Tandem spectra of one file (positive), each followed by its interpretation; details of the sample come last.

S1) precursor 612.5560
[64.978, 7]
[67.055, 12] "C5H7+"
[69.070, 8] "C5H9+"
[71.086, 9] "C5H11+"
[81.070, 25] "C6H9+"
[95.086, 9] "C7H11+"
[109.101, 9] "C8H13+"
[307.262, 100] "C20H35O2+"
[308.265, 10]
[474.719, 6]
[531.912, 6]
-> Best ion formula, uncertain: C37H74NO5+. Estimated probability 0.71. Retention time: 7.5 min.

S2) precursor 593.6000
[57.070, 1]
[82.065, 2]
[107.086, 1]
[121.101, 2]
[135.117, 2]
[224.238, 2]
[236.237, 16] "C16H30N+"
[252.268, 5] "C17H34N+"
[264.268, 80] "C18H34N+"
[282.279, 10] "C18H36NO+"
[309.326, 36] "C20H41N2+"
[310.309, 100] "C20H40NO+"
[311.313, 19]
[312.324, 1]
[327.337, 19] "C20H43N2O+"
[328.341, 4]
[558.560, 1]
[576.572, 4]
[593.597, 5] "C38H77N2O2+ (precursor)"
-> Likely formula C38H76N2O2 ([M+H]+, ion C38H77N2O2+). Estimated probability 0.97. Retention time: 7.0 min.
Chance of each structure for C38H76N2O2 [M+H]+: CCCCCCCCCCCCCCCCCC(=O)NCCNC(=O)CCCCCCCCCCCCCCCCC (43%) | N-(2-aminoethyl)-N-octadecanoyloctadecanamide, CCCCCCCCCCCCCCCCCC(=O)N(CCN)C(=O)CCCCCCCCCCCCCCCCC (12%) | something else (45%)

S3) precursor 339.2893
[55.055, 14] "C4H7+"
[57.034, 13] "C3H5O+"
[57.070, 18] "C4H9+"
[67.055, 15] "C5H7+"
[69.070, 41] "C5H9+"
[71.086, 9] "C5H11+"
[81.070, 23] "C6H9+"
[83.086, 37] "C6H11+"
[85.102, 4] "C6H13+"
[93.070, 16] "C7H9+"
[95.086, 34] "C7H11+"
[97.101, 27] "C7H13+"
[107.086, 10] "C8H11+"
[109.101, 18] "C8H13+"
[111.116, 4] "C8H15+"
[121.101, 19] "C9H13+"
[123.117, 4] "C9H15+"
[135.117, 17] "C10H15+"
[149.132, 5] "C11H17+"
[163.148, 5] "C12H19+"
[265.254, 10] "C18H33O+ loss of C3H6O2"
[339.290, 100] "C21H39O3+ (precursor)"
-> The ion is C21H39O3+. Estimated probability 1.00. Retention time: 6.8 min.

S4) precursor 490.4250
[57.070, 2] "C4H9+"
[64.978, 4]
[71.086, 3] "C5H11+"
[83.105, 2]
[85.102, 3] "C6H13+"
[88.091, 2]
[90.977, 12]
[97.101, 4] "C7H13+"
[111.117, 3] "C8H15+"
[138.067, 11]
[149.096, 3] "C10H13O+"
[150.102, 2]
[153.091, 3] "C9H13O2+"
[158.965, 3]
[165.091, 18] "C10H13O2+"
[195.101, 3] "C11H15O3+"
[207.102, 100] "C12H15O3+"
[208.105, 11]
[267.974, 2]
[417.850, 2]
[473.399, 15]
[474.402, 4]
-> C31H52O3, [M+NH4]+: alpha-TOCHOPHERYL ACETATE or an isomer (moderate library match). CC(=O)Oc1c(C)c(C)c2c(c1C)CCC(C)(CCCC(C)CCCC(C)CCCC(C)C)O2 Chain isomers are possible. Retention time: 6.9 min.

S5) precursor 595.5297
[55.055, 13] "C4H7+"
[57.070, 48] "C4H9+"
[67.055, 21] "C5H7+"
[69.070, 31] "C5H9+"
[71.086, 38] "C5H11+"
[81.070, 38] "C6H9+"
[83.086, 35] "C6H11+"
[85.101, 25] "C6H13+"
[95.086, 46] "C7H11+"
[97.101, 24] "C7H13+"
[109.101, 23] "C8H13+"
[121.101, 12] "C9H13+"
[123.117, 13] "C9H15+"
[135.117, 15] "C10H15+"
[239.237, 9] "C16H31O+"
[265.252, 11] "C18H33O+"
[313.273, 100] "C19H37O3+"
[314.276, 19]
[339.290, 68] "C21H39O3+"
[340.292, 11]
[577.517, 22] "C37H69O4+ loss of H2O"
[578.523, 11]
-> Likely formula C37H70O5 ([M+H]+, ion C37H71O5+). Class: Glycerolipids. Estimated probability 0.99. Retention time: 6.8 min.

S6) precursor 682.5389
[57.034, 8] "C3H5O+"
[67.055, 34] "C5H7+"
[69.070, 21] "C5H9+"
[79.054, 14] "C6H7+"
[81.070, 34] "C6H9+"
[83.086, 15] "C6H11+"
[93.070, 21] "C7H9+"
[95.086, 33] "C7H11+"
[97.101, 8] "C7H13+"
[105.070, 6] "C8H9+"
[107.086, 6] "C8H11+"
[109.101, 21] "C8H13+"
[119.085, 17] "C9H11+"
[121.101, 17] "C9H13+"
[133.101, 18] "C10H13+"
[135.117, 9] "C10H15+"
[145.101, 6] "C11H13+"
[149.132, 6] "C11H17+"
[173.132, 6] "C13H17+"
[337.274, 100] "C21H37O3+"
[338.276, 14]
[385.274, 9] "C25H37O3+"
-> Likely formula C43H68O5 ([M+NH4]+, ion C43H72NO5+). Estimated probability 0.98. Retention time: 6.6 min.

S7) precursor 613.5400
[55.055, 18] "C4H7+"
[57.070, 64] "C4H9+"
[67.055, 25] "C5H7+"
[69.070, 43] "C5H9+"
[71.086, 45] "C5H11+"
[81.070, 53] "C6H9+"
[83.086, 39] "C6H11+"
[85.101, 28] "C6H13+"
[87.044, 22] "C4H7O2+"
[95.086, 65] "C7H11+"
[97.101, 27] "C7H13+"
[109.101, 32] "C8H13+"
[121.101, 21] "C9H13+"
[135.116, 16] "C10H15+"
[309.278, 100] "C20H37O2+"
[313.273, 92] "C19H37O3+"
[314.277, 18]
[339.290, 66] "C21H39O3+"
[411.362, 67]
[412.366, 17]
[577.520, 59] "C37H69O4+ loss of 2 H2O"
[578.524, 25]
-> The ion is C37H73O6+. This ion alone may not settle the call. Estimated probability 0.92. Retention time: 6.7 min.

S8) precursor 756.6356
[55.055, 6] "C4H7+"
[57.070, 21] "C4H9+"
[59.050, 6] "C3H7O+"
[67.055, 8] "C5H7+"
[69.070, 5] "C5H9+"
[71.086, 18] "C5H11+"
[81.070, 20] "C6H9+"
[83.086, 17] "C6H11+"
[85.102, 9] "C6H13+"
[95.086, 24] "C7H11+"
[97.101, 36] "C7H13+"
[107.086, 8] "C8H11+"
[109.101, 8] "C8H13+"
[125.096, 33] "C8H13O+"
[189.113, 19] "C9H17O4+"
[227.128, 100] "C12H19O4+"
[228.132, 8]
[239.237, 4] "C16H31O+"
[483.368, 56] "C28H51O6+"
[484.373, 5]
[551.505, 18] "C35H67O4+"
[552.504, 6]
-> Likely formula C44H82O8 ([M+NH4]+, ion C44H86NO8+). Estimated probability 0.99. Retention time: 7.0 min.
Chance of each structure for C44H82O8 [M+NH4]+: CCCCCCCCCCCCCCCC(=O)OCC(COC(=O)CCCCCCCCCCCCCCC)OC(=O)CC(C)CCC(C)C(=O)O (5%) | something else (95%)

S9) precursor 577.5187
[55.055, 22] "C4H7+"
[57.070, 56] "C4H9+"
[59.050, 9] "C3H7O+"
[67.055, 46] "C5H7+"
[69.070, 45] "C5H9+"
[71.086, 44] "C5H11+"
[81.070, 73] "C6H9+"
[83.086, 54] "C6H11+"
[85.101, 38] "C6H13+"
[87.044, 19] "C4H7O2+"
[93.070, 18] "C7H9+"
[95.086, 100] "C7H11+"
[97.101, 46] "C7H13+"
[109.101, 60] "C8H13+"
[111.117, 8] "C8H15+"
[121.101, 23] "C9H13+"
[123.117, 23] "C9H15+"
[135.117, 17] "C10H15+"
[149.133, 15] "C11H17+"
[227.201, 16] "C14H27O2+"
[263.238, 8] "C18H31O+"
[577.521, 56] "C37H69O4+ (precursor)"
-> The ion is C37H69O4+. Estimated probability 1.00. May be an in-source fragment of S5. Retention time: 6.8 min.

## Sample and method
Organism: Homo sapiens
Acquired on: Q Exactive
Time: day 14
Material: feces
Method: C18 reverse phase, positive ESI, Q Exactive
Extract: ethanol-water (9:1)
